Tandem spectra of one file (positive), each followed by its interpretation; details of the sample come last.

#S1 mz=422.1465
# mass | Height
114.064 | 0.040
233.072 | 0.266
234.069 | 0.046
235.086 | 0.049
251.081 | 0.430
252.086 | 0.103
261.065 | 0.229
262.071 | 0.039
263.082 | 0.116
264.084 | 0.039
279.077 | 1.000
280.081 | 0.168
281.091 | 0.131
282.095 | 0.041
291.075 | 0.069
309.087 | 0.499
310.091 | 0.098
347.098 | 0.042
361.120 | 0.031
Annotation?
Unknown. Eluted at 233 s.

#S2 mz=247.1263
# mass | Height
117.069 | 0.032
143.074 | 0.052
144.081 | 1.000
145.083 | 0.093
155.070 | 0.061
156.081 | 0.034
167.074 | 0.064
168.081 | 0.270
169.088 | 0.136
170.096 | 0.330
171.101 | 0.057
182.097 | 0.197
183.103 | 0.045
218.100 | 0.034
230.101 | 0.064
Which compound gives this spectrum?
C14H19N2S+; most likely C14H18N2S as [M+H]+. No structure assigned. Likely class: Harmala alkaloids. Eluted at 239 s.
Peak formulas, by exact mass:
  m/z 144.081 C10H10N+
  m/z 168.081 C12H10N+ loss of C2H9NS
  m/z 170.096 C12H12N+ loss of C2H7NS
  m/z 182.097 C13H12N+ loss of CH7NS
  m/z 230.101 C14H16NS+ loss of NH3
Candidates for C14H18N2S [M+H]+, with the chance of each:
  CSCCC1NCCc2c1[nH]c1ccccc21 (in silico) (0.15)
  not listed (0.85)

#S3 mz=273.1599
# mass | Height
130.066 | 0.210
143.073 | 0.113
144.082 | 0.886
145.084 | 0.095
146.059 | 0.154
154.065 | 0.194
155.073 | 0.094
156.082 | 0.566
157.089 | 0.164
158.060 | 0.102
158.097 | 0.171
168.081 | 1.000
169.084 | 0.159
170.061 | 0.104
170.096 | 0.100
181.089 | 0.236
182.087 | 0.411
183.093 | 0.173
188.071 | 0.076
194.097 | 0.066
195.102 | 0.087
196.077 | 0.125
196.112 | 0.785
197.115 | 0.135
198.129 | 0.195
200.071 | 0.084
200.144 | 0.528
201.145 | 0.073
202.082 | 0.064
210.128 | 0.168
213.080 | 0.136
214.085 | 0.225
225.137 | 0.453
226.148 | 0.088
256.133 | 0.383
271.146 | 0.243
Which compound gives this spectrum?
C16H21N2O2+; most likely C16H20N2O2 as [M+H]+. No structure assigned. Eluted at 242 s.
Peak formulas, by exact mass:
  m/z 130.066 C9H8N+
  m/z 143.073 C10H9N+•
  m/z 144.082 C10H10N+
  m/z 154.065 C11H8N+
  m/z 156.082 C11H10N+
  m/z 157.089 C11H11N+•
  m/z 158.060 C10H8NO+
  m/z 158.097 C11H12N+
  m/z 168.081 C12H10N+
  m/z 170.061 C11H8NO+
  m/z 170.096 C12H12N+
  m/z 181.089 C13H11N+•
  m/z 188.071 C11H10NO2+ loss of C5H11N
  m/z 194.097 C14H12N+ loss of C2H9NO2
  m/z 196.112 C14H14N+ loss of C2H7NO2
  m/z 198.129 C14H16N+ loss of C2H5NO2
  m/z 200.071 C12H10NO2+ loss of C4H11N
  m/z 200.144 C14H18N+ loss of C2H3NO2
  m/z 210.128 C15H16N+ loss of CH5NO2
  m/z 213.080 C13H11NO2+•
Candidates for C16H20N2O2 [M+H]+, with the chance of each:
  CC(C)CC1NC(C(=O)O)Cc2c1[nH]c1ccccc21 (0.25)
  CCCCC1NC(C(=O)O)Cc2c1[nH]c1ccccc21 (0.06)
  CC(C)=CCc1[nH]c2ccccc2c1CC(N)C(=O)O (0.04)
  not listed (0.65)

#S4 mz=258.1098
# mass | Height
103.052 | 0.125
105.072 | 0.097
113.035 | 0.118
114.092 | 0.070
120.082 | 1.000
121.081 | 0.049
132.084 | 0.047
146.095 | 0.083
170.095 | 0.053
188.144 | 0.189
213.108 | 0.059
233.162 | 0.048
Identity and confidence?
The ion is C11H12N7O+. Possibly formed in the source. Eluted at 264 s.

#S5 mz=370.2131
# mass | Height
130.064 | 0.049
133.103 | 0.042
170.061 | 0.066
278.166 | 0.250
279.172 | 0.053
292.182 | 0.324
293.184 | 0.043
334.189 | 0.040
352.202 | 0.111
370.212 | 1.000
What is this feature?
Best formula C21H27N3O3 as [M+H]+; not identified further. Eluted at 267 s.
Peak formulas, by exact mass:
  m/z 130.064 C9H8N+
  m/z 170.061 C11H8NO+
  m/z 278.166 C18H20N3+ loss of C3H8O3
  m/z 292.182 C19H22N3+ loss of C2H6O3
  m/z 352.202 C21H26N3O2+ loss of H2O
  m/z 370.212 C21H28N3O3+ precursor

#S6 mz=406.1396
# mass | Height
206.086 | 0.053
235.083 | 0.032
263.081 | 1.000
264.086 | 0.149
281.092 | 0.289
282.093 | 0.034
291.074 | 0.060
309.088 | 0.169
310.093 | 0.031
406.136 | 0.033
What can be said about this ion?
C22H20N3O5+; most likely C22H19N3O5 as [M+H]+. No structure assigned. Eluted at 299 s.
Peak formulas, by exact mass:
  m/z 263.081 C16H11N2O2+
  m/z 281.092 C16H13N2O3+
  m/z 309.088 C17H13N2O4+ loss of C5H7NO
  m/z 406.136 C22H20N3O5+ precursor
Candidates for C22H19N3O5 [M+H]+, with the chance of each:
  O=C(O)C1CCCN1C(=O)c1cc2c([nH]c3ccccc32)c(-c2ccc(CO)o2)n1 (in silico) (0.21)
  not listed (0.79)

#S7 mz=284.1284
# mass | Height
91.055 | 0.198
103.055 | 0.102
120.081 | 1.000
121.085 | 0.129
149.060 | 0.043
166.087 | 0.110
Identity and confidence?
Level 2: C17H17NO3 | [M+H]+ | OC(=O)C(Cc1ccccc1)NC(=O)Cc1ccccc1. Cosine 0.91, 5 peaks. Eluted at 303 s.
Peak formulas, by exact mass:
  m/z 91.055 C7H7+ benzyl/tropylium
  m/z 103.055 C8H7+
  m/z 120.081 C8H10N+ phenylalanine immonium
  m/z 149.060 C9H9O2+ from *C(Cc1ccccc1)C(=O)O
  m/z 166.087 C9H12NO2+ from *NC(Cc1ccccc1)C(=O)O

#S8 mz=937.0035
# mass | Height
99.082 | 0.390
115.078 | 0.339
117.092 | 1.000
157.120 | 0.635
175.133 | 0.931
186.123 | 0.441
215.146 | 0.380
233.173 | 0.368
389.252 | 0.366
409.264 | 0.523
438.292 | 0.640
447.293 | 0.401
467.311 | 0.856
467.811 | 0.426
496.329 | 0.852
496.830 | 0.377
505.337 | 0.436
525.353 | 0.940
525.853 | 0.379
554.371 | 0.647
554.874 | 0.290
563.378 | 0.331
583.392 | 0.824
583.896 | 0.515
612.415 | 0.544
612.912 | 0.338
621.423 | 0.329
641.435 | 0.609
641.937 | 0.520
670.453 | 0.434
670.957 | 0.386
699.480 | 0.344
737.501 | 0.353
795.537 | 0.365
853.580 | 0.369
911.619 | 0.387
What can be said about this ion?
No annotation. Eluted at 656 s.

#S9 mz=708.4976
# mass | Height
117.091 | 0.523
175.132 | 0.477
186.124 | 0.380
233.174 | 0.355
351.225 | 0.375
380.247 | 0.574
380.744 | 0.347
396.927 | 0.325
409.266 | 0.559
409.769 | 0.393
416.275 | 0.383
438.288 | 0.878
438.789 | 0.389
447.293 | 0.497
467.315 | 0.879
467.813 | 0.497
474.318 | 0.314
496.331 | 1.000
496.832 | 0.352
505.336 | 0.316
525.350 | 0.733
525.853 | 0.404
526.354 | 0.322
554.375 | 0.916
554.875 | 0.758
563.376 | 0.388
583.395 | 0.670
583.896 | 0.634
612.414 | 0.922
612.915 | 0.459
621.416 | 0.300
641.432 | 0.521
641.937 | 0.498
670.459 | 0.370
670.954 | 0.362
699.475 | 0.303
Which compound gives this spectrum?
No annotation. Eluted at 668 s.

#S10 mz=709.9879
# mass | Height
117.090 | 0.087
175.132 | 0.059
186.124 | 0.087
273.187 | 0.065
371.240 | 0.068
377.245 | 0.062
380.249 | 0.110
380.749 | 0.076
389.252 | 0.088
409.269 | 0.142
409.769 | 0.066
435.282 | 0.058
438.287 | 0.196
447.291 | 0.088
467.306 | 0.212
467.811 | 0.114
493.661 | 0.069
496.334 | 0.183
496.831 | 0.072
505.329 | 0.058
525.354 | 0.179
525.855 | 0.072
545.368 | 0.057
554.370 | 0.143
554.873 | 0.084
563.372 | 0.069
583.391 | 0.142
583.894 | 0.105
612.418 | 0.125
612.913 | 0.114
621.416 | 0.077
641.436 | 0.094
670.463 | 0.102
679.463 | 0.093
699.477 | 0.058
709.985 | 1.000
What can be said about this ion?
Unknown. Eluted at 669 s.

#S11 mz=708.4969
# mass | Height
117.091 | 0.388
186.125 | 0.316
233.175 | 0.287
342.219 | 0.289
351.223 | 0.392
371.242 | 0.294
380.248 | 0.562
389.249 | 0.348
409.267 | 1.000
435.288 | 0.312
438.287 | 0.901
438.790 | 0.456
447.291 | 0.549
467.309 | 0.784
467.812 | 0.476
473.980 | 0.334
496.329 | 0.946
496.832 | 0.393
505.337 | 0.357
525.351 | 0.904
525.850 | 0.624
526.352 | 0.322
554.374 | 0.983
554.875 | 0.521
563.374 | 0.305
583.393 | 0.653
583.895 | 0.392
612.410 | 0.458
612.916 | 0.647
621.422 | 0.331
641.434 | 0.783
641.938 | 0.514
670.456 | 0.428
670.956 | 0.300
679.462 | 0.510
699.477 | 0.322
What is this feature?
Unknown. Eluted at 682 s.

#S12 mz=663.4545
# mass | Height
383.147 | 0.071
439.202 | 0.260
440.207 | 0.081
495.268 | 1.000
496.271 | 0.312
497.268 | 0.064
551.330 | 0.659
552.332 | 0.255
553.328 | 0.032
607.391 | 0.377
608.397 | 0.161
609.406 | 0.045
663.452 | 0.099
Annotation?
[M+H]+ of Tris(2,4-di-tert-butylphenyl)phosphate (C42H63O4P); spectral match. CC(C)(C)c1ccc(OP(=O)(Oc2ccc(C(C)(C)C)cc2C(C)(C)C)Oc2ccc(C(C)(C)C)cc2C(C)(C)C)c(C(C)(C)C)c1. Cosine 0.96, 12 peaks. Eluted at 707 s.
Peak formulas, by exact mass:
  m/z 439.202 C26H32O4P+
  m/z 495.268 C30H40O4P+
  m/z 551.330 C34H48O4P+
  m/z 607.391 C38H56O4P+ loss of C4H8
  m/z 663.452 C42H64O4P+ precursor

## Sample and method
Source given for the study: food metagenome
Mass spectrometer: maXis
Material: food and beverage
Method: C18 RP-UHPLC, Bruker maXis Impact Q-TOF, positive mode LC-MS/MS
Extract: ethanol
Title: Global Foodomics dataset 3500
